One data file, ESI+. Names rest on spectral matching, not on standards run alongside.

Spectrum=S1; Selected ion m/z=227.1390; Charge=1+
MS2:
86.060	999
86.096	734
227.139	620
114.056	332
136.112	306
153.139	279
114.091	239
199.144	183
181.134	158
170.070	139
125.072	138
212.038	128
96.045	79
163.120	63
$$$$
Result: Tentative: cyclo(L-Leu-L-4-Hyp) (C11H18N2O3, [M+H]+), CC(C)CC1NC(=O)C2CC(O)CN2C1=O, or a close isomer. Observed at 146 s.
Fragment ions: m/z 86.060 C4H8NO+; m/z 86.096 C5H12N+; m/z 114.056 C5H8NO2+; m/z 114.091 C6H12NO+; m/z 136.112 C9H14N+ loss of C2H5NO3; m/z 153.139 C9H17N2+ loss of C2H2O3; m/z 181.134 C10H17N2O+ loss of CH2O2; m/z 199.144 C10H19N2O2+ loss of CO; m/z 227.139 C11H19N2O3+ (precursor)

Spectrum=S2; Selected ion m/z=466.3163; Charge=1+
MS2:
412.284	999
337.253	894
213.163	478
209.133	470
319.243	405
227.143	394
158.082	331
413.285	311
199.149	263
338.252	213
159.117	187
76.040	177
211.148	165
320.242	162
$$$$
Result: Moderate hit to glycocholic acid, CC(CCC(=O)NCC(=O)O)C1CCC2C3C(O)CC4CC(O)CCC4(C)C3CC(O)C12C; C26H43NO6 as [M+H]+. The formula is firmer than the structure. Observed at 251 s.
Fragment ions: m/z 76.040 C2H6NO2+; m/z 159.117 C12H15+; m/z 199.149 C15H19+; m/z 209.133 C16H17+; m/z 211.148 C16H19+; m/z 213.163 C16H21+; m/z 227.143 C16H19O+; m/z 319.243 C24H31+; m/z 337.253 C24H33O+; m/z 412.284 C26H38NO3+ loss of 3 H2O

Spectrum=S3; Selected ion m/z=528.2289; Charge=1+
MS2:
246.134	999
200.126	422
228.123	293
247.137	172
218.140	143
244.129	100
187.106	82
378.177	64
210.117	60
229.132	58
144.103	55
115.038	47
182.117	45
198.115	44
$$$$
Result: Composition C21H38NO14+; not identified further. Confidence 0.97. Observed at 56 s.
Fragment ions: m/z 115.038 C5H7O3+; m/z 182.117 C10H16NO2+; m/z 228.123 C11H18NO4+; m/z 246.134 C11H20NO5+; m/z 378.177 C16H28NO9+

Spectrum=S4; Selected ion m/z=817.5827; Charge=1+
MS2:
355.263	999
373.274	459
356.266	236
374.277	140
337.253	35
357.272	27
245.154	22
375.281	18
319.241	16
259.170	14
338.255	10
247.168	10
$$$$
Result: Composition C48H81O10+; not identified further. Likely class: Steroids and steroid derivatives. Confidence 1.00. Observed at 287 s.
Candidates for C24H40O5 [2M+H]+, with the chance of each: 0.30 cholic acid, CC(CCC(=O)O)C1CCC2C3C(O)CC4CC(O)CCC4(C)C3CC(O)C12C; 0.70 something else
Fragment ions: m/z 355.263 C24H35O2+; m/z 373.274 C24H37O3+

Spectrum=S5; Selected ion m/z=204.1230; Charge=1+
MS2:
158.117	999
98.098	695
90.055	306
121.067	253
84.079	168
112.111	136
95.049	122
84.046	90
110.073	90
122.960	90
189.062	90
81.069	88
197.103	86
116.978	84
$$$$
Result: Composition C9H18NO4+; not identified further. Likely class: Carboxylic acids and derivatives. Confidence 1.00. Observed at 57 s.
Fragment ions: m/z 81.069 C6H9+; m/z 90.055 C3H8NO2+; m/z 95.049 C6H7O+; m/z 158.117 C8H16NO2+ loss of CH2O2

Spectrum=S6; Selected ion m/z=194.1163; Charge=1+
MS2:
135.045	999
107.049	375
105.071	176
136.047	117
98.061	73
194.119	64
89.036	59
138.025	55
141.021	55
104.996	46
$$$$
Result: Composition C11H16NO2+; not identified further. Confidence 1.00. Observed at 296 s.
Candidates, with the chance of each: 0.14 (4-carboxyphenyl)methyl-trimethylazanium, C[N+](C)(C)Cc1ccc(C(=O)O)cc1 as [M]+; 0.03 2-phenyl-2-(trimethylazaniumyl)acetate, C[N+](C)(C)C(C(=O)[O-])c1ccccc1 as [M+H]+; 0.03 C[N+](C)(C)CC(=O)c1ccc(O)cc1 as [M]+ (in silico); 0.80 something else
Fragment ions: m/z 107.049 C7H7O+ loss of C4H9NO; m/z 135.045 C8H7O2+ loss of C3H9N; m/z 194.119 C11H16NO2+ (precursor)

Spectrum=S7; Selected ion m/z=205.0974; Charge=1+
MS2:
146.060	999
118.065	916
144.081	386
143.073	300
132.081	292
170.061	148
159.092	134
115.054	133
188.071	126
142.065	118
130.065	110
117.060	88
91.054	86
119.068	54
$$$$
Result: Level 2: Tryptophan | C11H12N2O2 | [M+H]+ | NC(Cc1c[nH]c2ccccc12)C(=O)O Regioisomers cannot be ruled out by MS2. Observed at 111 s.
Fragment ions: m/z 91.054 C7H7+; m/z 115.054 C9H7+ loss of C2H6N2O2; m/z 118.065 C8H8N+ (piece *c1c[nH]c2ccccc12); m/z 130.065 C9H8N+ indolylmethyl (quinolinium); m/z 132.081 C9H10N+ (piece *Cc1c[nH]c2ccccc12); m/z 142.065 C10H8N+ loss of CH5NO2; m/z 143.073 C10H9N+•; m/z 144.081 C10H10N+ loss of CH3NO2; m/z 146.060 C9H8NO+ loss of C2H5NO; m/z 159.092 C10H11N2+ tryptophan immonium; m/z 170.061 C11H8NO+ loss of H2O + NH3; m/z 188.071 C11H10NO2+ loss of NH3

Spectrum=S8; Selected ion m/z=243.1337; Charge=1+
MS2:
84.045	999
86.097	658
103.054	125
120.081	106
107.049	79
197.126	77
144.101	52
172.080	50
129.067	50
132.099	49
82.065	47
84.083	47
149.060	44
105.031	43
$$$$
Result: Composition C11H19N2O4+; not identified further. Likely class: Carboxylic acids and derivatives. Confidence 1.00. Observed at 149 s.
Fragment ions: m/z 82.065 C5H8N+; m/z 84.045 C4H6NO+; m/z 86.097 C5H12N+; m/z 103.054 C8H7+; m/z 107.049 C7H7O+; m/z 120.081 C8H10N+; m/z 144.101 C7H14NO2+ loss of C4H5NO2; m/z 149.060 C9H9O2+ loss of C2H10N2O2

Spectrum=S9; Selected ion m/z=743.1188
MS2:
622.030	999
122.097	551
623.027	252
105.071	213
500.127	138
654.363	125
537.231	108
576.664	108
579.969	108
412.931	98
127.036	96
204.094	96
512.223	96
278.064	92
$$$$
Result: No confident match or formula. Observed at 80 s.

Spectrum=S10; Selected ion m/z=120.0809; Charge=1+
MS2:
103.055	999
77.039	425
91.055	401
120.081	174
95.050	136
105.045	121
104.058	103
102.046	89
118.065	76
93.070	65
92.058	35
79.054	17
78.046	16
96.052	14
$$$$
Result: Composition C8H10N+; not identified further. Confidence 1.00. Observed at 60 s.
Fragment ions: m/z 77.039 C6H5+ loss of C2H5N; m/z 91.055 C7H7+ loss of CH3N; m/z 93.070 C7H9+ loss of HCN; m/z 103.055 C8H7+ loss of NH3; m/z 120.081 C8H10N+ (precursor)

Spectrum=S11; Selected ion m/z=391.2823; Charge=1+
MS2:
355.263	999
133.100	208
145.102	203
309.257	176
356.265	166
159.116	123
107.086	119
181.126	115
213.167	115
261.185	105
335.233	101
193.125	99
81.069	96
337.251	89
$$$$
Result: Tentative composition C24H39O4+. Likely class: Steroids and steroid derivatives. Confidence 0.66. Observed at 286 s.
Fragment ions: m/z 81.069 C6H9+; m/z 107.086 C8H11+; m/z 145.102 C11H13+; m/z 159.116 C12H15+; m/z 261.185 C17H25O2+; m/z 309.257 C23H33+ loss of CH6O4; m/z 337.251 C24H33O+ loss of 3 H2O; m/z 355.263 C24H35O2+ loss of 2 H2O

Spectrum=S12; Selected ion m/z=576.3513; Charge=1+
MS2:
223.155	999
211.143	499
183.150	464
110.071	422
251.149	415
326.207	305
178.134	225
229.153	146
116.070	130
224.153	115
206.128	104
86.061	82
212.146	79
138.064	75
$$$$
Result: Ion C28H46N7O6+, likely [M+H]+ of C28H45N7O6; structure open. Likely class: Polypeptides. Confidence 0.96. Observed at 149 s.
Candidates for C28H45N7O6 [M+H]+, with the chance of each: 0.13 CC(C)CC(NC(=O)C1CCCN1C(=O)C(CC(C)C)NC(=O)C(N)Cc1cnc[nH]1)C(=O)N1CCCC1C(=O)O; 0.04 CCC(C)C(NC(=O)C1CCCN1C(=O)C(NC(=O)C(N)Cc1cnc[nH]1)C(C)CC)C(=O)N1CCCC1C(=O)O (in silico); 0.03 CCC(C)C(NC(=O)C(N)Cc1cnc[nH]1)C(=O)N1CCCC1C(=O)NC(CC(C)C)C(=O)N1CCCC1C(=O)O (in silico); 0.80 something else
Fragment ions: m/z 110.071 C5H8N3+; m/z 116.070 C5H10NO2+; m/z 178.134 C10H16N3+; m/z 183.150 C10H19N2O+; m/z 206.128 C11H16N3O+; m/z 211.143 C11H19N2O2+

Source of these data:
Acquired on: maXis
Study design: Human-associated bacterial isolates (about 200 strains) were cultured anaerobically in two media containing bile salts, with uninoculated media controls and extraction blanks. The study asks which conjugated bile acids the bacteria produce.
Sample: run type: medium control; medium: fecal culture medium with bile salts; method: polar C18 reverse phase, positive ESI, maXis Q-ToF; strain: Propionibacterium acnes HL045PA1; time: 72 h anaerobic incubation; extract: methanol
Data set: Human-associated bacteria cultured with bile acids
